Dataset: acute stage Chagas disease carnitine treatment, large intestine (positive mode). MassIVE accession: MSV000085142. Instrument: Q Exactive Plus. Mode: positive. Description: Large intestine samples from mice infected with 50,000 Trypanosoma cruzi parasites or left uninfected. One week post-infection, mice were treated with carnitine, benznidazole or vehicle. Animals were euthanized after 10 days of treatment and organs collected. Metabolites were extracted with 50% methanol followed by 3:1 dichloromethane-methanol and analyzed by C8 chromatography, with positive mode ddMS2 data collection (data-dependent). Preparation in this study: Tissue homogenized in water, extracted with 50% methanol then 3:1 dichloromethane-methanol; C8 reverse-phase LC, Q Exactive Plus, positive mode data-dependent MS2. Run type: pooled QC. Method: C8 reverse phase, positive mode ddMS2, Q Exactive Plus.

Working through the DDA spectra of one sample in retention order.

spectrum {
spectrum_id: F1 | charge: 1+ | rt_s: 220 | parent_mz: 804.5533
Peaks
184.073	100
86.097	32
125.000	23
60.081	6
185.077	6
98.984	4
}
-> Fragments are those of a phosphatidylcholine. Mass fits PC 38:7, C46H78NO8P, as [M+H]+. Only the total of carbons and double bonds is known.
Assigned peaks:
60.081 C3H10N+
86.097 C5H12N+
98.984 H4O4P+
125.000 C2H6O4P+
184.073 C5H15NO4P+

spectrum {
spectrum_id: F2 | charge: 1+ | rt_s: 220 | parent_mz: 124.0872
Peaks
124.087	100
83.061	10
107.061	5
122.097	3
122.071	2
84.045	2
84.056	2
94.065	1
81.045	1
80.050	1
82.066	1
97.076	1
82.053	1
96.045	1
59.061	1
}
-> Composition C6H10N3+; not identified further.
Assigned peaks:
59.061 C2H7N2+ loss of C4H3N
80.050 C5H6N+ loss of CH4N2
81.045 C4H5N2+ loss of C2H5N
82.066 C5H8N+ loss of CH2N2
83.061 C4H7N2+ loss of C2H3N
84.056 C3H6N3+ loss of C3H4
97.076 C5H9N2+ loss of HCN
107.061 C6H7N2+ loss of NH3
124.087 C6H10N3+ (precursor)

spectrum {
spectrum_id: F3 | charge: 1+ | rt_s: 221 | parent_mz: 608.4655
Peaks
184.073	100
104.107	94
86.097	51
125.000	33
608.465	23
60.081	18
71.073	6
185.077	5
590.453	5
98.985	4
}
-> LPC 24:0, C32H66NO7P, [M+H]+; lysophosphatidylcholine by its class-specific fragments.
Assigned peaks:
60.081 C3H10N+
86.097 C5H12N+
98.985 H4O4P+
104.107 C5H14NO+
125.000 C2H6O4P+
184.073 C5H15NO4P+
590.453 C32H65NO6P+ loss of H2O
608.465 C32H67NO7P+ (precursor)

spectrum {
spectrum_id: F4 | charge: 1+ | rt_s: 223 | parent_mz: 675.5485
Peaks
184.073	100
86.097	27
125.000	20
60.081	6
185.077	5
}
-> [M+H]+ of SM 32:1;O2, C37H75N2O6P.
Assigned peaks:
60.081 C3H10N+
86.097 C5H12N+
125.000 C2H6O4P+
184.073 C5H15NO4P+

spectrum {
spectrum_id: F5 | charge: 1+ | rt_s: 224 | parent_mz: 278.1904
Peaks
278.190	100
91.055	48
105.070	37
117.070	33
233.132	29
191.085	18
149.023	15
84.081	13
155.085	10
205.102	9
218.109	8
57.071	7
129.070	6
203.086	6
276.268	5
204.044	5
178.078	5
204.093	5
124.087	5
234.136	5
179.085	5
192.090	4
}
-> Composition C20H24N+; not identified further.
Assigned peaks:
57.071 C4H9+
84.081 C5H10N+
91.055 C7H7+
105.070 C8H9+
117.070 C9H9+
129.070 C10H9+
155.085 C12H11+
178.078 C14H10+•
191.085 C15H11+ loss of C5H13N
205.102 C16H13+ loss of C4H11N
218.109 C17H14+•
233.132 C18H17+ loss of C2H7N
278.190 C20H24N+ (precursor)

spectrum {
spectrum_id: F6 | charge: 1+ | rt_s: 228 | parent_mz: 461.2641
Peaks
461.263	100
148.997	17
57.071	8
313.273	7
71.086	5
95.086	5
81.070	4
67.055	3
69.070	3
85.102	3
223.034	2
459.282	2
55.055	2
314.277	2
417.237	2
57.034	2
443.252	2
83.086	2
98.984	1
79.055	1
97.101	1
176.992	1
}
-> C21H43NaO7P+; most likely C21H43O7P as [M+Na]+. No structure assigned.
Assigned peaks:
55.055 C4H7+
57.034 C3H5O+
57.071 C4H9+
67.055 C5H7+
69.070 C5H9+
71.086 C5H11+
79.055 C6H7+
81.070 C6H9+
83.086 C6H11+
85.102 C6H13+
95.086 C7H11+
97.101 C7H13+
148.997 C2H7NaO4P+
176.992 C3H7NaO5P+
223.034 C5H13NaO6P+
313.273 C19H37O3+
417.237 C19H39NaO6P+ loss of C2H4O
461.263 C21H43NaO7P+ (precursor)
Possible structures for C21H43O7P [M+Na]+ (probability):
CCCCCCCCCCCCCCCC(=O)OCC(O)COP(=O)(O)OCC, p=0.47
CCCCCCCCCCCCCCCC(=O)OCC(O)COP(=O)(OC)OC, p=0.22
none of these, p=0.31

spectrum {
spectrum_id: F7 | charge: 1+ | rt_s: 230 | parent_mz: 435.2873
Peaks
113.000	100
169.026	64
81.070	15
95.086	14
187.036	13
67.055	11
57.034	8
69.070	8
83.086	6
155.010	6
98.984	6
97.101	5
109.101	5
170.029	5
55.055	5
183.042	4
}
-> C22H44O6P+; most likely C22H43O6P as [M+H]+. No structure assigned.
Assigned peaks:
55.055 C4H7+
57.034 C3H5O+
67.055 C5H7+
69.070 C5H9+
81.070 C6H9+
83.086 C6H11+
95.086 C7H11+
97.101 C7H13+
98.984 H4O4P+
109.101 C8H13+
113.000 CH6O4P+
155.010 C3H8O5P+
169.026 C4H10O5P+
183.042 C5H12O5P+
187.036 C4H12O6P+
Possible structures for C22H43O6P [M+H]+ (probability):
CCCCCCCCC=CCCCCCCC=COCC(O)COP(=O)(O)OC (in silico), p=0.15
none of these, p=0.85

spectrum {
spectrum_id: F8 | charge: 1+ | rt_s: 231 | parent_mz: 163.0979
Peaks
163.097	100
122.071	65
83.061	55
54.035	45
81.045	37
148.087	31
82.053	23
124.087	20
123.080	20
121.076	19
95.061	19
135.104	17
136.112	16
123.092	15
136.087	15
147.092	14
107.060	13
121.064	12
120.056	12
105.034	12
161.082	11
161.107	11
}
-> Composition C8H11N4+; not identified further.
Assigned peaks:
54.035 C3H4N+
81.045 C4H5N2+ loss of C4H6N2
83.061 C4H7N2+ loss of C4H4N2
95.061 C5H7N2+ loss of C3H4N2
107.060 C6H7N2+ loss of C2H4N2
120.056 C6H6N3+ loss of C2H5N
121.064 C6H7N3+•
121.076 C7H9N2+ loss of CH2N2
122.071 C6H8N3+ loss of C2H3N
123.080 C6H9N3+•
123.092 C7H11N2+ loss of CN2
124.087 C6H10N3+ loss of C2HN
136.087 C7H10N3+ loss of HCN
163.097 C8H11N4+ (precursor)

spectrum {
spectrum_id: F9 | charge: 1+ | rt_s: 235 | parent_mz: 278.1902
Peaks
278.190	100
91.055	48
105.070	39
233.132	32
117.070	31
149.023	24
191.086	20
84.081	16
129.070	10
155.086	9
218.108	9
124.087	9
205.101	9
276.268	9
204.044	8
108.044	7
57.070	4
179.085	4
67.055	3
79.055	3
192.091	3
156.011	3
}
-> Composition C20H24N+; not identified further.
Assigned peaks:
57.070 C4H9+
67.055 C5H7+
79.055 C6H7+
84.081 C5H10N+
91.055 C7H7+
105.070 C8H9+
117.070 C9H9+
129.070 C10H9+
155.086 C12H11+
191.086 C15H11+ loss of C5H13N
205.101 C16H13+ loss of C4H11N
218.108 C17H14+•
233.132 C18H17+ loss of C2H7N
278.190 C20H24N+ (precursor)

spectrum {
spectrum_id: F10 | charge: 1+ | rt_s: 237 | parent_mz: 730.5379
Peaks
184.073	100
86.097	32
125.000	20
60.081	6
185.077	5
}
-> Composition C40H77NO8P+; not identified further.
Assigned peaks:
60.081 C3H10N+
86.097 C5H12N+
125.000 C2H6O4P+
184.073 C5H15NO4P+

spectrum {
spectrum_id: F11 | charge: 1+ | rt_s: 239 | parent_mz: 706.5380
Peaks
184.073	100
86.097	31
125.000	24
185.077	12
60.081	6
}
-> [M+H]+ of PC 30:0, C38H76NO8P (rule-based lipid annotation). Sum composition; the individual chains are not resolved.
Assigned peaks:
60.081 C3H10N+
86.097 C5H12N+
125.000 C2H6O4P+
184.073 C5H15NO4P+

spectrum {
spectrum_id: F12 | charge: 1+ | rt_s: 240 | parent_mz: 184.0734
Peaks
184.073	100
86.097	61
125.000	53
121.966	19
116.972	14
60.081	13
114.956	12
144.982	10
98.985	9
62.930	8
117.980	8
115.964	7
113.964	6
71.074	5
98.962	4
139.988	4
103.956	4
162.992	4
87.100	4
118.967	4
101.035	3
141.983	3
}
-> Composition C5H15NO4P+; not identified further. May be an in-source fragment.
Assigned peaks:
60.081 C3H10N+
86.097 C5H12N+ loss of H3PO4
98.985 H4O4P+ loss of C5H11N
125.000 C2H6O4P+ loss of C3H9N
184.073 C5H15NO4P+ (precursor)

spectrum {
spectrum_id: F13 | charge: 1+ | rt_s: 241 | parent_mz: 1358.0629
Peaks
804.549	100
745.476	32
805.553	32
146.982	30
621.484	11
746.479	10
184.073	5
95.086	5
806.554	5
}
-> Unassigned.

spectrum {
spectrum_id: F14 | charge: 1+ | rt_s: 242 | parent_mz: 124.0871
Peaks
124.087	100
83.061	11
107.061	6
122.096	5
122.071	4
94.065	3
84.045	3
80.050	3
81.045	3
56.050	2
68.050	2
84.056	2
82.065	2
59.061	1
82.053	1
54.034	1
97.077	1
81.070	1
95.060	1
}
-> Composition C6H10N3+; not identified further.
Assigned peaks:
54.034 C3H4N+ loss of C3H6N2
56.050 C3H6N+ loss of C3H4N2
59.061 C2H7N2+ loss of C4H3N
68.050 C4H6N+ loss of C2H4N2
80.050 C5H6N+ loss of CH4N2
81.045 C4H5N2+ loss of C2H5N
82.065 C5H8N+ loss of CH2N2
83.061 C4H7N2+ loss of C2H3N
84.056 C3H6N3+ loss of C3H4
95.060 C5H7N2+ loss of CH3N
97.077 C5H9N2+ loss of HCN
107.061 C6H7N2+ loss of NH3
124.087 C6H10N3+ (precursor)

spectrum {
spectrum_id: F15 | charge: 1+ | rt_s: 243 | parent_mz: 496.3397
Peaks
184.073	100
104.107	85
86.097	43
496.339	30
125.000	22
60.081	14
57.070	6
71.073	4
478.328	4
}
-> Fragments are those of a lysophosphatidylcholine. Mass fits LPC 16:0, C24H50NO7P, as [M+H]+.
Assigned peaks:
57.070 C4H9+
60.081 C3H10N+
86.097 C5H12N+
104.107 C5H14NO+
125.000 C2H6O4P+
184.073 C5H15NO4P+
478.328 C24H49NO6P+ loss of H2O
496.339 C24H51NO7P+ (precursor)

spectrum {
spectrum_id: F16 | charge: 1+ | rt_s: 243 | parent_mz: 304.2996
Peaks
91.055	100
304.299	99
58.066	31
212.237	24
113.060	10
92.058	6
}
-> [M]+ of C21H38N: Benzododecinium, CCCCCCCCCCCC[N+](C)(C)Cc1ccccc1, or an isomer much like it.
Assigned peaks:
58.066 C3H8N+
91.055 C7H7+
212.237 C14H30N+ loss of C7H8
304.299 C21H38N+ (precursor)
Possible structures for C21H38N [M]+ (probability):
Benzododecinium, CCCCCCCCCCCC[N+](C)(C)Cc1ccccc1, p=0.96
none of these, p=0.04

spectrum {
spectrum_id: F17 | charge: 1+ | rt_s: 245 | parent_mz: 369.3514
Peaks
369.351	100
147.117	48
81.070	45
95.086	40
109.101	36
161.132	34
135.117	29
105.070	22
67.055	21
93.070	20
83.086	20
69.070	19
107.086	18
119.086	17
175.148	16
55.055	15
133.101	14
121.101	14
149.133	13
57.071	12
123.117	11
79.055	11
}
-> Composition C27H45+; not identified further. Likely class: Steroids and steroid derivatives.
Assigned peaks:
55.055 C4H7+
57.071 C4H9+
67.055 C5H7+
69.070 C5H9+
79.055 C6H7+
81.070 C6H9+
83.086 C6H11+
93.070 C7H9+
95.086 C7H11+
105.070 C8H9+
107.086 C8H11+
109.101 C8H13+
119.086 C9H11+
121.101 C9H13+
123.117 C9H15+
133.101 C10H13+
135.117 C10H15+
147.117 C11H15+
149.133 C11H17+
161.132 C12H17+
175.148 C13H19+
369.351 C27H45+ (precursor)

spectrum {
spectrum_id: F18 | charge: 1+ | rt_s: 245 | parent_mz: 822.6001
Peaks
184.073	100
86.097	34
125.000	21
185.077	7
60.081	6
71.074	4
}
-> Composition C47H85NO8P+; not identified further.
Assigned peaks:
60.081 C3H10N+
86.097 C5H12N+
125.000 C2H6O4P+
184.073 C5H15NO4P+

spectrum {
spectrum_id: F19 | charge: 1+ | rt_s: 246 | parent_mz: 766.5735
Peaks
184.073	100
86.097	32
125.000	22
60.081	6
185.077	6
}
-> Composition C44H81NO7P+; not identified further.
Assigned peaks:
60.081 C3H10N+
86.097 C5H12N+
125.000 C2H6O4P+
184.073 C5H15NO4P+

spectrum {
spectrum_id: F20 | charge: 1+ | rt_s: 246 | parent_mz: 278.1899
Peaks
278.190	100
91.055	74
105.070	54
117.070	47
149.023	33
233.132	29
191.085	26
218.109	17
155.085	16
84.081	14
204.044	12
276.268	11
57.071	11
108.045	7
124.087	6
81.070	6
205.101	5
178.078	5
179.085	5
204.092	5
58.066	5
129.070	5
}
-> Composition C20H24N+; not identified further. Likely class: Dibenzocycloheptenes.
Assigned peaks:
57.071 C4H9+
58.066 C3H8N+
81.070 C6H9+
84.081 C5H10N+
91.055 C7H7+
105.070 C8H9+
117.070 C9H9+
129.070 C10H9+
155.085 C12H11+
191.085 C15H11+ loss of C5H13N
205.101 C16H13+ loss of C4H11N
218.109 C17H14+•
278.190 C20H24N+ (precursor)

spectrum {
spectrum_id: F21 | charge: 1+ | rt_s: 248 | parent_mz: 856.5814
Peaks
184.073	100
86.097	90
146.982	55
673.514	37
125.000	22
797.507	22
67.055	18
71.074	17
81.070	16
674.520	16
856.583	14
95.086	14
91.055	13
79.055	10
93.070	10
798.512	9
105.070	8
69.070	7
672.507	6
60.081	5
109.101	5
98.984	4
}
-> Composition C48H84NNaO8P+; not identified further.
Assigned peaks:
60.081 C3H10N+
67.055 C5H7+
69.070 C5H9+
79.055 C6H7+
81.070 C6H9+
86.097 C5H12N+
91.055 C7H7+
93.070 C7H9+
95.086 C7H11+
105.070 C8H9+
109.101 C8H13+
146.982 C2H5NaO4P+
797.507 C45H75NaO8P+ loss of C3H9N
856.583 C48H84NNaO8P+ (precursor)

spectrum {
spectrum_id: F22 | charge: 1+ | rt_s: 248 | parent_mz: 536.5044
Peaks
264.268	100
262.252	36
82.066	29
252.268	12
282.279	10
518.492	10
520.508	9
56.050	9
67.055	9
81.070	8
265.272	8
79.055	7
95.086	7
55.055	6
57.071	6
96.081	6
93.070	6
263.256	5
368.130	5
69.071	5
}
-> [M+H]+ of Cer 34:2;O2, C34H65NO3 (rule-based lipid annotation). Only the total of carbons and double bonds is known.
Assigned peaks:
55.055 C4H7+
56.050 C3H6N+
57.071 C4H9+
67.055 C5H7+
69.071 C5H9+
79.055 C6H7+
81.070 C6H9+
82.066 C5H8N+
93.070 C7H9+
95.086 C7H11+
96.081 C6H10N+
252.268 C17H34N+
262.252 C18H32N+
264.268 C18H34N+
282.279 C18H36NO+
518.492 C34H64NO2+ loss of H2O

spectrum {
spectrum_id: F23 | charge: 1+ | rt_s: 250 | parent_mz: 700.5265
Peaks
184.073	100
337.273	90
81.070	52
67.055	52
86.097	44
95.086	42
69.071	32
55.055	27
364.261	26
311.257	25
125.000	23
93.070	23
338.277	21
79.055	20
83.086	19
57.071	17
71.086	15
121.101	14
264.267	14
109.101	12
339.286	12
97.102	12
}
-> Composition C39H75NO7P+; not identified further. Likely class: Glycerophospholipids.
Assigned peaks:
55.055 C4H7+
57.071 C4H9+
67.055 C5H7+
69.071 C5H9+
71.086 C5H11+
79.055 C6H7+
81.070 C6H9+
83.086 C6H11+
86.097 C5H12N+
93.070 C7H9+
95.086 C7H11+
97.102 C7H13+
109.101 C8H13+
121.101 C9H13+
125.000 C2H6O4P+
184.073 C5H15NO4P+
311.257 C19H35O3+
337.273 C21H37O3+
364.261 C18H39NO4P+

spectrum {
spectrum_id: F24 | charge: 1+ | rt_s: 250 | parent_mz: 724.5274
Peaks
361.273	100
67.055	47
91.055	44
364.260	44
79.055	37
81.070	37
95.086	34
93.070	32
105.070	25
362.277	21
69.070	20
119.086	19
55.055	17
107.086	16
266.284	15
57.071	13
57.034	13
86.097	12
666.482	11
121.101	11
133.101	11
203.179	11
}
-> [M+H]+ of PE O-36:5, C41H74NO7P.
Assigned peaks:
55.055 C4H7+
57.034 C3H5O+
57.071 C4H9+
67.055 C5H7+
69.070 C5H9+
79.055 C6H7+
81.070 C6H9+
86.097 C5H12N+
91.055 C7H7+
93.070 C7H9+
95.086 C7H11+
105.070 C8H9+
107.086 C8H11+
119.086 C9H11+
121.101 C9H13+
133.101 C10H13+
203.179 C15H23+
266.284 C18H36N+
361.273 C23H37O3+
364.260 C18H39NO4P+

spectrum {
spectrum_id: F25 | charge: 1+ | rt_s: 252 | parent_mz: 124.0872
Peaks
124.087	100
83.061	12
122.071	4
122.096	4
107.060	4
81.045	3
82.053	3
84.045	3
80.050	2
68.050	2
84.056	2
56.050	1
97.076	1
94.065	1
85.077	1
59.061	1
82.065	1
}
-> Composition C6H10N3+; not identified further.
Assigned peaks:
56.050 C3H6N+ loss of C3H4N2
59.061 C2H7N2+ loss of C4H3N
68.050 C4H6N+ loss of C2H4N2
80.050 C5H6N+ loss of CH4N2
81.045 C4H5N2+ loss of C2H5N
82.065 C5H8N+ loss of CH2N2
83.061 C4H7N2+ loss of C2H3N
84.056 C3H6N3+ loss of C3H4
85.077 C4H9N2+ loss of C2HN
97.076 C5H9N2+ loss of HCN
107.060 C6H7N2+ loss of NH3
124.087 C6H10N3+ (precursor)
